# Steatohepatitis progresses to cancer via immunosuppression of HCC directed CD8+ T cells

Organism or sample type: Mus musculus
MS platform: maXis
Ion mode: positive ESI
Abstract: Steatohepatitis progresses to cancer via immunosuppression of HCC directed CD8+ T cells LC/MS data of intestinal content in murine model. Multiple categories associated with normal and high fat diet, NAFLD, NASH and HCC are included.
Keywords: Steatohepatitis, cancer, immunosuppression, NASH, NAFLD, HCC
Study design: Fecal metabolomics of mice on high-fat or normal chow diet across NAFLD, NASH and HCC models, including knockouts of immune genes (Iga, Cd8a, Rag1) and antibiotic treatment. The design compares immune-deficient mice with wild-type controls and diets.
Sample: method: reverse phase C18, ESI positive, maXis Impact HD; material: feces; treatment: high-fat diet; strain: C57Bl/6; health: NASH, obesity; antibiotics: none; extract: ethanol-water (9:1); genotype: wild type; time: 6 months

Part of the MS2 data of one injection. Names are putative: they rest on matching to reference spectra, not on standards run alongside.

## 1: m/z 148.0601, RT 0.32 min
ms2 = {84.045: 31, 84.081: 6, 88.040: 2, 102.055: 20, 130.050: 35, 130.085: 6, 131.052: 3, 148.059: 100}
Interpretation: Fragment formulas: 130.050 C5H8NO3+, 102.055 C4H8NO2+, 88.040 C3H6NO2+, 84.045 C4H6NO+. [M+H]+ of C5H9NO4: glutamic acid, NC(CCC(=O)O)C(=O)O. Estimated probability 0.93.
Ranked candidates for C5H9NO4 [M+H]+: glutamic acid, NC(CCC(=O)O)C(=O)O: 93%; not listed: 7%

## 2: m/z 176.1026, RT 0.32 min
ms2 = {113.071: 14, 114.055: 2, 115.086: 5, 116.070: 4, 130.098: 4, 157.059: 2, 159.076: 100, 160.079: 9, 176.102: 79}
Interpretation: Fragment formulas: 159.076 C6H11N2O3+, 115.086 C5H11N2O+, 113.071 C5H9N2O+. [M+H]+ of Citrulline (C6H13N3O3); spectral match. NC(=O)NCCCC(N)C(=O)O

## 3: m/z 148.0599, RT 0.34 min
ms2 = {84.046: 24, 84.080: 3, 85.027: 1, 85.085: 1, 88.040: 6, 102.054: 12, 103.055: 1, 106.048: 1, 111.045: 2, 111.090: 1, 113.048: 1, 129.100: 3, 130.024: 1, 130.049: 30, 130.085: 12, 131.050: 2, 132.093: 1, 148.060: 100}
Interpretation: Fragment formulas: 130.049 C5H8NO3+, 102.054 C4H8NO2+, 84.046 C4H6NO+. [M+H]+ of C5H9NO4: glutamic acid, NC(CCC(=O)O)C(=O)O. Class: Carboxylic acids and derivatives. Estimated probability 0.92.
Ranked candidates for C5H9NO4 [M+H]+: glutamic acid, NC(CCC(=O)O)C(=O)O: 92%; not listed: 8%

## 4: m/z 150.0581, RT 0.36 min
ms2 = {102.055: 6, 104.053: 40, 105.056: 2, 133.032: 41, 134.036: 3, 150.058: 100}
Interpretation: Peaks explained: 133.032 C5H9O2S+, 104.053 C4H10NS+, 102.055 C4H8NO2+. [M+H]+ of C5H11NO2S: Methionine, CSCCC(N)C(=O)O. Estimated probability 0.91.
Ranked candidates for C5H11NO2S [M+H]+: Methionine, CSCCC(N)C(=O)O: 91%; not listed: 9%

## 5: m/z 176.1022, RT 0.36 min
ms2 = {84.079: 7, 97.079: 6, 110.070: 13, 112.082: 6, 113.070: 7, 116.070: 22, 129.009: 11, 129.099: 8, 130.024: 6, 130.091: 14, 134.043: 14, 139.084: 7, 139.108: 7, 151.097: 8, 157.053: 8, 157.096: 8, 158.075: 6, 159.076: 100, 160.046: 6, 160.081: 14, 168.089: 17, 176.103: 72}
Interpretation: Fragment formulas: 159.076 C6H11N2O3+, 116.070 C5H10NO2+, 110.070 C5H8N3+, 84.079 C5H10N+. C6H14N3O3+; most likely C6H13N3O3 as [M+H]+. No structure assigned. Estimated probability 0.99.
Ranked candidates for C6H13N3O3 [M+H]+: Citrulline, NC(=O)NCCCC(N)C(=O)O: 26%; [(2-aminoacetyl)-(2-aminoethyl)amino] acetate, CC(=O)ON(CCN)C(=O)CN: 8%; not listed: 66%

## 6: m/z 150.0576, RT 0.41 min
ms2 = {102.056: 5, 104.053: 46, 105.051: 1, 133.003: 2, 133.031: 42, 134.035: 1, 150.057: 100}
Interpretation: [M+H]+ of C5H11NO2S: Methionine, CSCCC(N)C(=O)O. Estimated probability 0.91.
Ranked candidates for C5H11NO2S [M+H]+: Methionine, CSCCC(N)C(=O)O: 91%; not listed: 9%

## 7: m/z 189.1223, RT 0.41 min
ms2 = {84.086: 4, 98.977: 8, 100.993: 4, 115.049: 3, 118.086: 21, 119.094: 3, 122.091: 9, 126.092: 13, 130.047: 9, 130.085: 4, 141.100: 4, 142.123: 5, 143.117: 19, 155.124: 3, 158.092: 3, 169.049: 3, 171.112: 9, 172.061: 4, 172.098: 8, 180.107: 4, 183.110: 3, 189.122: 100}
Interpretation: Fragment formulas: 171.112 C8H15N2O2+, 143.117 C7H15N2O+, 126.092 C7H12NO+, 118.086 C5H12NO2+. C8H17N2O3+; most likely C8H16N2O3 as [M+H]+. No structure assigned. Estimated probability 0.95.
Ranked candidates for C8H16N2O3 [M+H]+: 5-amino-5-oxo-2-(propylamino)pentanoic acid, CCCNC(CCC(N)=O)C(=O)O: 13%; not listed: 87%

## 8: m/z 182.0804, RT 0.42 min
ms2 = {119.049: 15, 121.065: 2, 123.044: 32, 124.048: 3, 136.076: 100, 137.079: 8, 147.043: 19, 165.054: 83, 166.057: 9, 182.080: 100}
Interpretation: The precursor loses H3N (ammonia) to 165.054, CH2O2 (formic acid (or H2O + CO)) to 136.076. Characteristic ions: 136.076 tyrosine immonium. [M+H]+, C9H11NO3, NC(Cc1ccc(O)cc1)C(=O)O, Tyrosine [level 2]

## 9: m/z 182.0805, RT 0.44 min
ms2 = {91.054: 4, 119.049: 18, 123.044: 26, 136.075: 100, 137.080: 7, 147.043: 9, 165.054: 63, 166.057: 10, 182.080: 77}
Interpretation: Fragment formulas: 165.054 C9H9O3+, 147.043 C9H7O2+, 136.075 C8H10NO+, 123.044 C7H7O2+, 119.049 C8H7O+, 91.054 C7H7+. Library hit: Tyrosine; C9H11NO3; [M+H]+; NC(Cc1ccc(O)cc1)C(=O)O. Stereochemistry is not determined.

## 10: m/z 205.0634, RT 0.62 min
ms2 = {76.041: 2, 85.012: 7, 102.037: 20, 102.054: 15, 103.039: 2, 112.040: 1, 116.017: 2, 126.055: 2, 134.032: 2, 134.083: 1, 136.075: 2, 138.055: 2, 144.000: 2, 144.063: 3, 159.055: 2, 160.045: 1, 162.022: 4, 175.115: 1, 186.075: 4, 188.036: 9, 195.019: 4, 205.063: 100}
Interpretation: Fragment formulas: 188.036 C7H10NO3S+, 102.054 C4H8NO2+, 102.037 C4H8NS+, 85.012 C4H5S+. C7H13N2O3S+; most likely C7H12N2O3S as [M+H]+. No structure assigned. Estimated probability 0.83.

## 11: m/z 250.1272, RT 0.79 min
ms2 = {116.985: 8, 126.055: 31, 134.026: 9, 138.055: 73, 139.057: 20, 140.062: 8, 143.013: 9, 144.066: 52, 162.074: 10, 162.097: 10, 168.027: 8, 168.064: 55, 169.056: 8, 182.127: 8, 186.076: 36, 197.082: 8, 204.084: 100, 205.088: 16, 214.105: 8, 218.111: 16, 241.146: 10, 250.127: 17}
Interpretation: C10H20NO6+; most likely C10H19NO6 as [M+H]+. No structure assigned. Class: Organooxygen compounds. Estimated probability 0.95.
Ranked candidates for C10H19NO6 [M+H]+: CCOC1OC(CO)C(O)C(O)C1NC(C)=O: 31%; COC1OC(CO)C(O)C(OC)C1NC(C)=O: 15%; not listed: 54%

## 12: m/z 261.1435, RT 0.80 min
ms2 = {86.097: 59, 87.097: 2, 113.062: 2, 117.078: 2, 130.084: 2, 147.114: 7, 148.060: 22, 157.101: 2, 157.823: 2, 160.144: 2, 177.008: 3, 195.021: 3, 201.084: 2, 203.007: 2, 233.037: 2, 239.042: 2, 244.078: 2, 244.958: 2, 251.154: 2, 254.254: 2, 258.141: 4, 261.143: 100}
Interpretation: C11H21N2O5+; most likely C11H20N2O5 as [M+H]+. No structure assigned. Estimated probability 0.92.

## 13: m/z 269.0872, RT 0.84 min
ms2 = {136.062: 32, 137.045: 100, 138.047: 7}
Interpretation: [M+H]+ of C10H12N4O5: Inosine, O=c1nc[nH]c2c1ncn2C1OC(CO)C(O)C1O. Estimated probability 0.91.
Ranked candidates for C10H12N4O5 [M+H]+: Inosine, O=c1nc[nH]c2c1ncn2C1OC(CO)C(O)C1O: 91%; not listed: 9%

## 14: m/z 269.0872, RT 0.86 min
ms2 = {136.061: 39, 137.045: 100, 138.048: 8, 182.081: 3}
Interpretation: [M+H]+ of C10H12N4O5: Inosine, O=c1nc[nH]c2c1ncn2C1OC(CO)C(O)C1O. Estimated probability 0.91.
Ranked candidates for C10H12N4O5 [M+H]+: Inosine, O=c1nc[nH]c2c1ncn2C1OC(CO)C(O)C1O: 91%; not listed: 9%

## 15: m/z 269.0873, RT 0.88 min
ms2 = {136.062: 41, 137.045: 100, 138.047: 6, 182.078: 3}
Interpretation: [M+H]+ of C10H12N4O5: Inosine, O=c1nc[nH]c2c1ncn2C1OC(CO)C(O)C1O. Estimated probability 0.91.
Ranked candidates for C10H12N4O5 [M+H]+: Inosine, O=c1nc[nH]c2c1ncn2C1OC(CO)C(O)C1O: 91%; not listed: 9%

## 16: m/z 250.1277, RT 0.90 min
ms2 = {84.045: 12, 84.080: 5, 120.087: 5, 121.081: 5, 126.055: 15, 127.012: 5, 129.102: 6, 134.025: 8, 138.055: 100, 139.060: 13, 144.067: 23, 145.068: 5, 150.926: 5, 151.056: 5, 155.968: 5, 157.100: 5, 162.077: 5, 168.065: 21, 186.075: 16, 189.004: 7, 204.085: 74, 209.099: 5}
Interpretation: Fragments: 204.085 C8H14NO5+, 168.065 C8H10NO3+, 138.055 C7H8NO2+. C10H20NO6+; most likely C10H19NO6 as [M+H]+. No structure assigned. Estimated probability 0.98.
Ranked candidates for C10H19NO6 [M+H]+: CCOC1OC(CO)C(O)C(O)C1NC(C)=O: 38%; COC1OC(CO)C(O)C(OC)C1NC(C)=O: 11%; CCOC1C(O)C(CO)OC(O)C1NC(C)=O (in silico): 4%; not listed: 47%

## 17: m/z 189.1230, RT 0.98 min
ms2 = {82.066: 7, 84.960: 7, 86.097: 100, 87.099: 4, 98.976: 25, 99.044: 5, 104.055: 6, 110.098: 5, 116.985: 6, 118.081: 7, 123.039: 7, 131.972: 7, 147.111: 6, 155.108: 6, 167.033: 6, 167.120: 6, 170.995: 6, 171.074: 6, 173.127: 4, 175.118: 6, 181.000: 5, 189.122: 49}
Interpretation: Fragments: 99.044 C5H7O2+, 86.097 C5H12N+, 82.066 C5H8N+. C8H17N2O3+; most likely C8H16N2O3 as [M+H]+. No structure assigned. Estimated probability 0.91.
Ranked candidates for C8H16N2O3 [M+H]+: Gly-Leu, CC(C)CC(NC(=O)CN)C(=O)O: 19%; not listed: 81%

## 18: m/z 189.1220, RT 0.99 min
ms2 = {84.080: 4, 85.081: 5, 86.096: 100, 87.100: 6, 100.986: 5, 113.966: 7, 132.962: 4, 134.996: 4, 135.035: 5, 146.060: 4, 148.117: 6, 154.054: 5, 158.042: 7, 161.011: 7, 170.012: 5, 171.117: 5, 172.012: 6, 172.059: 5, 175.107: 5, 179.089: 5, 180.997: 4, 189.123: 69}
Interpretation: Fragments: 175.107 C7H15N2O3+, 86.096 C5H12N+, 84.080 C5H10N+. C8H17N2O3+; most likely C8H16N2O3 as [M+H]+. No structure assigned. Estimated probability 0.90.
Ranked candidates for C8H16N2O3 [M+H]+: Gly-Leu, CC(C)CC(NC(=O)CN)C(=O)O: 10%; not listed: 90%

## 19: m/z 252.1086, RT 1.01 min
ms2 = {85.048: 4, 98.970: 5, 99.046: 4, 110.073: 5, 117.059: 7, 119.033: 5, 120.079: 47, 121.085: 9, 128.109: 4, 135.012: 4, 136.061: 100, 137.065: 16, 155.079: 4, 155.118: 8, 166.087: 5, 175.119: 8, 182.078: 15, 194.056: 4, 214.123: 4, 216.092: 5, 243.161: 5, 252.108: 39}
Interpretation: Fragments: 136.061 C5H6N5+, 120.079 C8H10N+. C10H14N5O3+; most likely C10H13N5O3 as [M+H]+. No structure assigned. Estimated probability 0.90.
Ranked candidates for C10H13N5O3 [M+H]+: cordycepin, Nc1ncnc2c1ncn2C1OC(CO)CC1O: 7%; Oxetanocin A, Nc1ncnc2c1ncn2C1OC(CO)C1CO: 3%; not listed: 90%

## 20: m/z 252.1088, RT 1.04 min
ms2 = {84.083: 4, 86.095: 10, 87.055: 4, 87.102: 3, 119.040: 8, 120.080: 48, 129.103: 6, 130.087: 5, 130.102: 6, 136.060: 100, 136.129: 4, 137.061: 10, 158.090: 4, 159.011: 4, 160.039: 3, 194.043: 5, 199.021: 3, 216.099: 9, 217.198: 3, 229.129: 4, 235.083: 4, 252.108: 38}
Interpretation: Fragments: 136.060 C5H6N5+, 120.080 C8H10N+. C10H14N5O3+; most likely C10H13N5O3 as [M+H]+. No structure assigned. Estimated probability 0.94.
Ranked candidates for C10H13N5O3 [M+H]+: cordycepin, Nc1ncnc2c1ncn2C1OC(CO)CC1O: 30%; Deoxyadenosine, Nc1ncnc2c1ncn2C1CC(O)C(CO)O1: 6%; 5'-deoxyadenosine, CC1OC(n2cnc3c(N)ncnc32)C(O)C1O: 4%; not listed: 60%

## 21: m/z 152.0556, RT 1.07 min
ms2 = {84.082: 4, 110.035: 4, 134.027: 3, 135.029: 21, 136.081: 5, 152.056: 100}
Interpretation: Fragment formulas: 135.029 C5H3N4O+, 110.035 C4H4N3O+. Composition C5H6N5O+; not identified further. Estimated probability 1.00.

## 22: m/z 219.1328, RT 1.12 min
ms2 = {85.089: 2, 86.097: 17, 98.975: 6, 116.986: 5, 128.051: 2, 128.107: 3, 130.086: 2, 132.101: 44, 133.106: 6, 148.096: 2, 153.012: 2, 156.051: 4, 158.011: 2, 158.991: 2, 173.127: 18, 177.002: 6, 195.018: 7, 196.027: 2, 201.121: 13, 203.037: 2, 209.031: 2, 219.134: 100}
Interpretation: Fragment formulas: 173.127 C8H17N2O2+, 132.101 C6H14NO2+. C9H19N2O4+; most likely C9H18N2O4 as [M+H]+. No structure assigned. Class: Carboxylic acids and derivatives. Estimated probability 0.96.
Ranked candidates for C9H18N2O4 [M+H]+: Serylleucine, CC(C)CC(NC(=O)C(N)CO)C(=O)O: 33%; Ser-Ile, CCC(C)C(NC(=O)C(N)CO)C(=O)O: 9%; not listed: 58%

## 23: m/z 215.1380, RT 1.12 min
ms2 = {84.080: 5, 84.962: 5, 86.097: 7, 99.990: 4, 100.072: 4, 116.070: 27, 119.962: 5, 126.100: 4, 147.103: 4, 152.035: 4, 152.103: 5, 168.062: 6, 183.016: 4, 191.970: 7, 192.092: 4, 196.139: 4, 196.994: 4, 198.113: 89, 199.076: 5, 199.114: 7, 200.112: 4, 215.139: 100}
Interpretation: Peaks explained: 198.113 C10H16NO3+, 116.070 C5H10NO2+. C10H19N2O3+; most likely C10H18N2O3 as [M+H]+. No structure assigned. Estimated probability 0.90.

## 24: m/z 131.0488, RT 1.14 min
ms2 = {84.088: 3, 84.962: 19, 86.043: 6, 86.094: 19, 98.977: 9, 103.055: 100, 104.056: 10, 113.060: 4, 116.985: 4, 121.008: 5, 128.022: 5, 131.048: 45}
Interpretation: Composition C9H7O+; not identified further. Estimated probability 1.00.
Ranked candidates for C9H8O2 [M+H-H2O]+: Cinnamic acid, O=C(O)C=Cc1ccccc1: 30%; not listed: 70%

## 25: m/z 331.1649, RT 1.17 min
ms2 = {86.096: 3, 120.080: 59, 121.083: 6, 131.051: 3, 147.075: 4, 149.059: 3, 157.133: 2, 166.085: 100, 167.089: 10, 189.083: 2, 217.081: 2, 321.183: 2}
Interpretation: Peaks explained: 166.085 C9H12NO2+, 147.075 C5H11N2O3+, 120.080 C8H10N+. Composition C18H23N2O4+; not identified further. Estimated probability 1.00.
